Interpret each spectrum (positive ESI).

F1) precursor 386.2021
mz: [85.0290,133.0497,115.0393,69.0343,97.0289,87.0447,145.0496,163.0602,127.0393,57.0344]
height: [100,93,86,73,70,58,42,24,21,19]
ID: C15H32NO10+; most likely C15H28O10 as [M+NH4]+. No structure assigned. (p = 0.96). Collision energy 27.5.
Candidates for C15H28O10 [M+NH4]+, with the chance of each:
- CCCCOC1OC(COC2OCC(O)C(O)C2O)C(O)C(O)C1O (in silico) (0.07)
- CCC(C)OC1OC(COC2OCC(O)C(O)C2O)C(O)C(O)C1O (in silico) (0.05)
- CC(C)COC1OC(COC2OCC(O)C(O)C2O)C(O)C(O)C1O (in silico) (0.04)
- not listed (0.84)
Assigned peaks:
- 163.0602 C6H11O5+
- 145.0496 C6H9O4+
- 133.0497 C5H9O4+
- 127.0393 C6H7O3+
- 115.0393 C5H7O3+
- 97.0289 C5H5O2+
- 87.0447 C4H7O2+
- 85.0290 C4H5O2+
- 69.0343 C4H5O+
- 57.0344 C3H5O+

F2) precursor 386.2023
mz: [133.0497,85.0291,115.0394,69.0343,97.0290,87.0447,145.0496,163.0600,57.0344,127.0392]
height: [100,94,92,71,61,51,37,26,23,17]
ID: C15H32NO10+; most likely C15H28O10 as [M+NH4]+. No structure assigned. (p = 0.94). Collision energy 27.5.
Candidates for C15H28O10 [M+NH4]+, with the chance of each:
- CCCCOC1OC(COC2OCC(O)C(O)C2O)C(O)C(O)C1O (in silico) (0.07)
- CCC(C)OC1OC(COC2OCC(O)C(O)C2O)C(O)C(O)C1O (in silico) (0.05)
- CC(C)COC1OC(COC2OCC(O)C(O)C2O)C(O)C(O)C1O (in silico) (0.04)
- not listed (0.84)
Assigned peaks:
- 163.0600 C6H11O5+
- 145.0496 C6H9O4+
- 133.0497 C5H9O4+
- 127.0392 C6H7O3+
- 115.0394 C5H7O3+
- 97.0290 C5H5O2+
- 87.0447 C4H7O2+
- 85.0291 C4H5O2+
- 69.0343 C4H5O+
- 57.0344 C3H5O+

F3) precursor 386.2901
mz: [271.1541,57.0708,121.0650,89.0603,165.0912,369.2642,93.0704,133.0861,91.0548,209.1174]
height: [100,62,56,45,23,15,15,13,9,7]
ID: C21H40NO5+; most likely C21H36O5 as [M+NH4]+. No structure assigned. (p = 0.98). Collision energy 27.5.
Assigned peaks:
- 369.2642 C21H37O5+ (loss of NH3)
- 271.1541 C14H23O5+ (loss of C7H17N)
- 209.1174 C12H17O3+ (loss of C9H23NO2)
- 165.0912 C10H13O2+
- 121.0650 C8H9O+
- 93.0704 C7H9+
- 91.0548 C7H7+
- 57.0708 C4H9+

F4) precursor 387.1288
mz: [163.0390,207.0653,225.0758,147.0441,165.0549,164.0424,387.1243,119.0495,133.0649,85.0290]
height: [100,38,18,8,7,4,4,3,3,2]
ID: C17H23O10+; most likely C17H22O10 as [M+H]+. No structure assigned. (p = 0.84). Collision energy 27.5.
Assigned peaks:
- 387.1243 precursor
- 225.0758 C11H13O5+ (loss of C6H10O5)
- 207.0653 C11H11O4+ (loss of C6H12O6)
- 165.0549 C9H9O3+
- 163.0390 C9H7O3+
- 147.0441 C9H7O2+

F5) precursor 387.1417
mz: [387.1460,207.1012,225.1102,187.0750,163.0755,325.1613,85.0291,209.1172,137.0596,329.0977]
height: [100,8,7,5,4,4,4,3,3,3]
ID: No annotation. Collision energy 27.5.

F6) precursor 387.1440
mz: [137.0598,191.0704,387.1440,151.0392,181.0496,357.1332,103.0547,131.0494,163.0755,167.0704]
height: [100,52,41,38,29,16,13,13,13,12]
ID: Ion formula C21H23O7+; adduct and structure open. (p = 1.00). Collision energy 27.5.
Assigned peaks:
- 387.1440 precursor
- 357.1332 C20H21O6+ (loss of CH2O)
- 191.0704 C11H11O3+ (loss of C10H12O4)
- 181.0496 C9H9O4+
- 167.0704 C9H11O3+
- 163.0755 C10H11O2+
- 151.0392 C8H7O3+
- 137.0598 C8H9O2+
- 131.0494 C9H7O+
- 103.0547 C8H7+

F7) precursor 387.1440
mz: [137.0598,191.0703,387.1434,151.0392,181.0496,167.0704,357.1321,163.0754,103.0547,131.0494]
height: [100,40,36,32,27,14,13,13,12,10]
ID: Ion formula C21H23O7+; adduct and structure open. (p = 1.00). Collision energy 27.5.
Assigned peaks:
- 387.1434 precursor
- 191.0703 C11H11O3+ (loss of C10H12O4)
- 181.0496 C9H9O4+
- 167.0704 C9H11O3+
- 163.0754 C10H11O2+
- 151.0392 C8H7O3+
- 137.0598 C8H9O2+
- 131.0494 C9H7O+
- 103.0547 C8H7+

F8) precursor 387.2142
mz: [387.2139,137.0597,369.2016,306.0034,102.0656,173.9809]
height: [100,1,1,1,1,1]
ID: Unknown. Collision energy 27.5.

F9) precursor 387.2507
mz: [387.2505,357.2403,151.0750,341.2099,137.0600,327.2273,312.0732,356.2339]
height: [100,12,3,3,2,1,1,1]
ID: Ion formula C22H36NaO4+; adduct and structure open. (p = 0.92). Collision energy 27.5.
Assigned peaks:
- 387.2505 precursor
- 357.2403 C21H34NaO3+ (loss of CH2O)
- 341.2099 C20H30NaO3+ (loss of C2H6O)
- 151.0750 C9H11O2+
- 137.0600 C8H9O2+

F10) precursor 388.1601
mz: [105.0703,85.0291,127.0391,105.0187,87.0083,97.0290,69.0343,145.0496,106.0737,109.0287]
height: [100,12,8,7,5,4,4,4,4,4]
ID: C17H26NO9+; most likely C17H22O9 as [M+NH4]+. No structure assigned. (p = 0.96). Collision energy 27.5.
Candidates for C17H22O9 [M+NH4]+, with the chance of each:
- CC(OC1OC(COC(=O)CC(=O)O)C(O)C(O)C1O)c1ccccc1 (in silico) (0.19)
- O=C(O)CC(=O)OCC1OC(OCCc2ccccc2)C(O)C(O)C1O (in silico) (0.03)
- not listed (0.78)
Assigned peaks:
- 127.0391 C6H7O3+
- 105.0703 C8H9+
- 105.0187 C3H5O4+
- 97.0290 C5H5O2+
- 87.0083 C3H3O3+
- 85.0291 C4H5O2+
- 69.0343 C4H5O+

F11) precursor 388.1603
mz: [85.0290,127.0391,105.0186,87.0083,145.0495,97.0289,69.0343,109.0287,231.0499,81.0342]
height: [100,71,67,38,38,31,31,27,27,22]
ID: C17H26NO9+; most likely C17H22O9 as [M+NH4]+. No structure assigned. Class: Organooxygen compounds. (p = 0.99). Collision energy 27.5.
Candidates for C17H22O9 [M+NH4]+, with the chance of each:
- O=C(O)CC(=O)OCC1OC(OCCc2ccccc2)C(O)C(O)C1O (in silico) (0.15)
- not listed (0.85)
Assigned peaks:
- 231.0499 C9H11O7+ (loss of C8H15NO2)
- 145.0495 C6H9O4+
- 127.0391 C6H7O3+
- 109.0287 C6H5O2+
- 105.0186 C3H5O4+
- 97.0289 C5H5O2+
- 87.0083 C3H3O3+
- 85.0290 C4H5O2+
- 81.0342 C5H5O+
- 69.0343 C4H5O+

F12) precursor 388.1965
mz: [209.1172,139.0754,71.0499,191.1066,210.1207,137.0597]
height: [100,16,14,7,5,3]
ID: C18H30NO8+; most likely C18H26O8 as [M+NH4]+. No structure assigned. (p = 0.96). Collision energy 27.5.
Candidates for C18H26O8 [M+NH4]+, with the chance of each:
- CCCC(=O)Cc1cc(OC)cc(OC2OC(CO)C(O)C(O)C2O)c1 (in silico) (0.16)
- not listed (0.84)
Assigned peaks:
- 209.1172 C12H17O3+ (loss of C6H13NO5)
- 191.1066 C12H15O2+ (loss of C6H15NO6)
- 139.0754 C8H11O2+
- 71.0499 C4H7O+

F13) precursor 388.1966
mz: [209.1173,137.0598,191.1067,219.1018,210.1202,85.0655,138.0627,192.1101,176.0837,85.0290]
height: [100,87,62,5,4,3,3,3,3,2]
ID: C18H30NO8+; most likely C18H26O8 as [M+NH4]+. No structure assigned. (p = 0.96). Collision energy 27.5.
Assigned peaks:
- 209.1173 C12H17O3+ (loss of C6H13NO5)
- 191.1067 C12H15O2+ (loss of C6H15NO6)
- 137.0598 C8H9O2+

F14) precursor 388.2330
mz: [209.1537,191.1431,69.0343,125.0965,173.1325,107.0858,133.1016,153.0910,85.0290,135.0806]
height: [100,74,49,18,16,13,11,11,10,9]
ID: C19H34NO7+; most likely C19H30O7 as [M+NH4]+. No structure assigned. (p = 0.98). Collision energy 27.5.
Assigned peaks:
- 209.1537 C13H21O2+ (loss of C6H13NO5)
- 191.1431 C13H19O+ (loss of C6H15NO6)
- 173.1325 C13H17+
- 153.0910 C9H13O2+
- 135.0806 C9H11O+
- 133.1016 C10H13+
- 125.0965 C8H13O+
- 107.0858 C8H11+
- 85.0290 C4H5O2+
- 69.0343 C4H5O+

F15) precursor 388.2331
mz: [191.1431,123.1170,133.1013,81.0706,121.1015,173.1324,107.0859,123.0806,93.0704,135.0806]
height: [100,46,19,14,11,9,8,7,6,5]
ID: C19H34NO7+; most likely C19H30O7 as [M+NH4]+. No structure assigned. (p = 0.99). Collision energy 27.5.
Assigned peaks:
- 191.1431 C13H19O+ (loss of C6H15NO6)
- 173.1324 C13H17+
- 135.0806 C9H11O+
- 133.1013 C10H13+
- 123.1170 C9H15+
- 123.0806 C8H11O+
- 121.1015 C9H13+
- 107.0859 C8H11+
- 93.0704 C7H9+
- 81.0706 C6H9+

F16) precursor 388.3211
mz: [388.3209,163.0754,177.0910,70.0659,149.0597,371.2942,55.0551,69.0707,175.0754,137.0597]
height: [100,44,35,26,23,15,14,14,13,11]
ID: Ion formula C25H42NO2+; adduct and structure open. (p = 1.00). Collision energy 27.5.
Assigned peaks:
- 388.3209 precursor
- 371.2942 C25H39O2+ (loss of NH3)
- 177.0910 C11H13O2+
- 175.0754 C11H11O2+
- 163.0754 C10H11O2+
- 149.0597 C9H9O2+
- 137.0597 C8H9O2+
- 70.0659 C4H8N+
- 69.0707 C5H9+
- 55.0551 C4H7+

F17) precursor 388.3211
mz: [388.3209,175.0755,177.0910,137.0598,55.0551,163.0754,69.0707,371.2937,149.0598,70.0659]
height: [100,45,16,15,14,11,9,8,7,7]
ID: Ion formula C25H42NO2+; adduct and structure open. (p = 1.00). Collision energy 27.5.
Assigned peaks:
- 388.3209 precursor
- 371.2937 C25H39O2+ (loss of NH3)
- 177.0910 C11H13O2+
- 175.0755 C11H11O2+
- 163.0754 C10H11O2+
- 149.0598 C9H9O2+
- 137.0598 C8H9O2+
- 70.0659 C4H8N+
- 69.0707 C5H9+
- 55.0551 C4H7+

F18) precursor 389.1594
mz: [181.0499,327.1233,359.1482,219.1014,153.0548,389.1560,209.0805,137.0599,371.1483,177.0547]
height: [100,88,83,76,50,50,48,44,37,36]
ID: No confident match or formula. Collision energy 27.5.

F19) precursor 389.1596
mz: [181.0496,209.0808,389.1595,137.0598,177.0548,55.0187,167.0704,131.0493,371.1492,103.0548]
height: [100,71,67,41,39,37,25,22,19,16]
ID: Ion formula C21H25O7+; adduct and structure open. (p = 1.00). Collision energy 27.5.
Assigned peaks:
- 389.1595 precursor
- 371.1492 C21H23O6+ (loss of H2O)
- 209.0808 C11H13O4+ (loss of C10H12O3)
- 181.0496 C9H9O4+
- 177.0548 C10H9O3+
- 167.0704 C9H11O3+
- 137.0598 C8H9O2+
- 131.0493 C9H7O+
- 103.0548 C8H7+
- 55.0187 C3H3O+

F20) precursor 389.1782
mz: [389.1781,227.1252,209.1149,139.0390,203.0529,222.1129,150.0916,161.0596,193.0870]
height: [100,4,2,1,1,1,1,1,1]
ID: C16H30NaO9+; most likely C16H30O9 as [M+Na]+. No structure assigned. (p = 0.96). Collision energy 27.5.
Assigned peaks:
- 389.1781 precursor
- 227.1252 C10H20NaO4+ (loss of C6H10O5)
- 209.1149 C10H18NaO3+ (loss of C6H12O6)
- 203.0529 C6H12NaO6+ (loss of C10H18O3)
- 193.0870 C11H13O3+ (loss of C5H17NaO6)
- 161.0596 C10H9O2+
- 139.0390 C7H7O3+

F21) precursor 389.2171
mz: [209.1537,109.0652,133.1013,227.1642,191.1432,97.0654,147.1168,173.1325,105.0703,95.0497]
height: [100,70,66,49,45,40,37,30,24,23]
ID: C19H33O8+; most likely C19H32O8 as [M+H]+. No structure assigned. (p = 0.94). Collision energy 27.5.
Assigned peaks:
- 227.1642 C13H23O3+ (loss of C6H10O5)
- 209.1537 C13H21O2+ (loss of C6H12O6)
- 191.1432 C13H19O+ (loss of C6H14O7)
- 173.1325 C13H17+
- 147.1168 C11H15+
- 133.1013 C10H13+
- 109.0652 C7H9O+
- 105.0703 C8H9+
- 97.0654 C6H9O+
- 95.0497 C6H7O+

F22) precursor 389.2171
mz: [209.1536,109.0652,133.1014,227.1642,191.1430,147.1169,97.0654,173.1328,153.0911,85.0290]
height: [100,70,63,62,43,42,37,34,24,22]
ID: C19H33O8+; most likely C19H32O8 as [M+H]+. No structure assigned. (p = 0.96). Collision energy 27.5.
Assigned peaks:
- 227.1642 C13H23O3+ (loss of C6H10O5)
- 209.1536 C13H21O2+ (loss of C6H12O6)
- 191.1430 C13H19O+ (loss of C6H14O7)
- 173.1328 C13H17+
- 153.0911 C9H13O2+
- 147.1169 C11H15+
- 133.1014 C10H13+
- 109.0652 C7H9O+
- 97.0654 C6H9O+
- 85.0290 C4H5O2+

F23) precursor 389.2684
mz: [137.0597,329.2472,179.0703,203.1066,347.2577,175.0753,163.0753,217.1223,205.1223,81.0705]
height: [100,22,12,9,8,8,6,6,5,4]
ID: Ion formula C24H37O4+; adduct and structure open. (p = 0.98). Collision energy 27.5.
Candidates, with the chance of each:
- (3-acetyloxy-2-methyl-5-tridec-8-enylphenyl) acetate, CCCCC=CCCCCCCCc1cc(OC(C)=O)c(C)c(OC(C)=O)c1 as [M+H]+ (0.42)
- [3-[(2R)-2-acetyloxytridecyl]-5-methoxyphenyl] acetate, CCCCCCCCCCCC(Cc1cc(OC)cc(OC(C)=O)c1)OC(C)=O as [M+H-H2O]+ (0.04)
- not listed (0.54)
Assigned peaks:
- 347.2577 C22H35O3+ (loss of C2H2O)
- 329.2472 C22H33O2+ (loss of C2H4O2)
- 217.1223 C14H17O2+ (loss of C10H20O2)
- 205.1223 C13H17O2+ (loss of C11H20O2)
- 203.1066 C13H15O2+ (loss of C11H22O2)
- 179.0703 C10H11O3+
- 175.0753 C11H11O2+
- 163.0753 C10H11O2+
- 137.0597 C8H9O2+
- 81.0705 C6H9+

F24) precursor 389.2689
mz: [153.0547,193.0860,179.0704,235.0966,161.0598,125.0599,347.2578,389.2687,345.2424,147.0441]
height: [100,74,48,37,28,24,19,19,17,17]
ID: Ion formula C24H37O4+; adduct and structure open. (p = 0.99). Collision energy 27.5.
Assigned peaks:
- 389.2687 precursor
- 347.2578 C22H35O3+ (loss of C2H2O)
- 345.2424 C22H33O3+ (loss of C2H4O)
- 235.0966 C13H15O4+ (loss of C11H22)
- 193.0860 C11H13O3+ (loss of C13H24O)
- 179.0704 C10H11O3+
- 161.0598 C10H9O2+
- 153.0547 C8H9O3+
- 147.0441 C9H7O2+
- 125.0599 C7H9O2+

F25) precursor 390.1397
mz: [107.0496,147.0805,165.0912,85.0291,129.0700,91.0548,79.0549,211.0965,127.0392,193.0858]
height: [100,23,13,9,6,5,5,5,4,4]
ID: C16H24NO10+; most likely C16H20O10 as [M+NH4]+. No structure assigned. (p = 0.96). Collision energy 27.5.
Candidates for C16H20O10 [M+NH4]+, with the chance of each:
- O=C(O)CC(=O)OCC1OC(Oc2ccccc2CO)C(O)C(O)C1O (in silico) (0.15)
- not listed (0.85)
Assigned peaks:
- 211.0965 C11H15O4+ (loss of C5H9NO6)
- 193.0858 C11H13O3+ (loss of C5H11NO7)
- 165.0912 C10H13O2+
- 147.0805 C10H11O+
- 129.0700 C10H9+
- 127.0392 C6H7O3+
- 107.0496 C7H7O+
- 91.0548 C7H7+
- 85.0291 C4H5O2+
- 79.0549 C6H7+

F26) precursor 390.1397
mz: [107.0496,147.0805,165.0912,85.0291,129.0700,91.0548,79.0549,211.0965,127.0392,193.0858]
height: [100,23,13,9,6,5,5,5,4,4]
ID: C16H24NO10+; most likely C16H20O10 as [M+NH4]+. No structure assigned. (p = 0.96). Collision energy 27.5.
Candidates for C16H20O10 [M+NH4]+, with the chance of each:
- O=C(O)CC(=O)OCC1OC(Oc2ccccc2CO)C(O)C(O)C1O (in silico) (0.15)
- not listed (0.85)
Assigned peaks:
- 211.0965 C11H15O4+ (loss of C5H9NO6)
- 193.0858 C11H13O3+ (loss of C5H11NO7)
- 165.0912 C10H13O2+
- 147.0805 C10H11O+
- 129.0700 C10H9+
- 127.0392 C6H7O3+
- 107.0496 C7H7O+
- 91.0548 C7H7+
- 85.0291 C4H5O2+
- 79.0549 C6H7+

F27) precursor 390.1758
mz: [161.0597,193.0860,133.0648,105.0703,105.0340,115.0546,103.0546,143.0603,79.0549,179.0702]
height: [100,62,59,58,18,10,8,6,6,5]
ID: Tentative: Syringin (C17H24O9, [M+NH4]+), COc1cc(C=CCO)cc(OC)c1OC1OC(CO)C(O)C(O)C1O, or a close isomer. Collision energy 27.5.
Assigned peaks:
- 193.0860 C11H13O3+ (loss of C6H15NO6)
- 179.0702 C10H11O3+
- 161.0597 C10H9O2+
- 133.0648 C9H9O+
- 115.0546 C9H7+
- 105.0703 C8H9+
- 103.0546 C8H7+
- 79.0549 C6H7+

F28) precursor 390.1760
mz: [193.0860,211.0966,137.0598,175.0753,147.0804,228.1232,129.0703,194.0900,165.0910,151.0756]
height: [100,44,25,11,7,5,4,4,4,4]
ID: C17H28NO9+; most likely C17H24O9 as [M+NH4]+. No structure assigned. (p = 0.98). Collision energy 27.5.
Assigned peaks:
- 228.1232 C11H18NO4+ (loss of C6H10O5)
- 211.0966 C11H15O4+ (loss of C6H13NO5)
- 193.0860 C11H13O3+ (loss of C6H15NO6)
- 175.0753 C11H11O2+
- 165.0910 C10H13O2+
- 151.0756 C9H11O2+
- 147.0804 C10H11O+
- 137.0598 C8H9O2+
- 129.0703 C10H9+

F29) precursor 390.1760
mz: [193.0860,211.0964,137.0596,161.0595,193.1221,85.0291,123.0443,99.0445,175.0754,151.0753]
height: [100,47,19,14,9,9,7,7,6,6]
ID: Level 3: related to the [M+NH4]+ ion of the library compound, COC(=O)C1=COC(OC2OC(CO)C(O)C(O)C2O)C2C(C)CC(=O)C12O, with -O2 (-31.9898 Da). Formula C17H24O9, [M+NH4]+. The link is tentative. Collision energy 27.5.
Assigned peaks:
- 211.0964 C11H15O4+ (loss of C6H13NO5)
- 193.0860 C11H13O3+ (loss of C6H15NO6)
- 175.0754 C11H11O2+
- 161.0595 C10H9O2+
- 151.0753 C9H11O2+
- 137.0596 C8H9O2+
- 123.0443 C7H7O2+
- 85.0291 C4H5O2+

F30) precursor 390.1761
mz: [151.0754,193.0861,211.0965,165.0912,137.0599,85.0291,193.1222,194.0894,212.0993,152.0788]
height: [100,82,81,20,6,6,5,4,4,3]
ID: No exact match. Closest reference: Cnidioside A, O=C(O)CCc1cc2ccoc2cc1OC1OC(CO)C(O)C(O)C1O ([M+NH4]+ 386.1446), shifted by +4.0313 (+H4). That gives C17H24O9 ([M+NH4]+). Probably four more hydrogens; the site is not known. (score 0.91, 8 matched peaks). Collision energy 27.5.
Assigned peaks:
- 211.0965 C11H15O4+ (loss of C6H13NO5)
- 193.0861 C11H13O3+ (loss of C6H15NO6)
- 165.0912 C10H13O2+
- 151.0754 C9H11O2+
- 85.0291 C4H5O2+

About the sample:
Organism listed for the study: Ardisia japonica
MS platform: Q Exactive
Dataset: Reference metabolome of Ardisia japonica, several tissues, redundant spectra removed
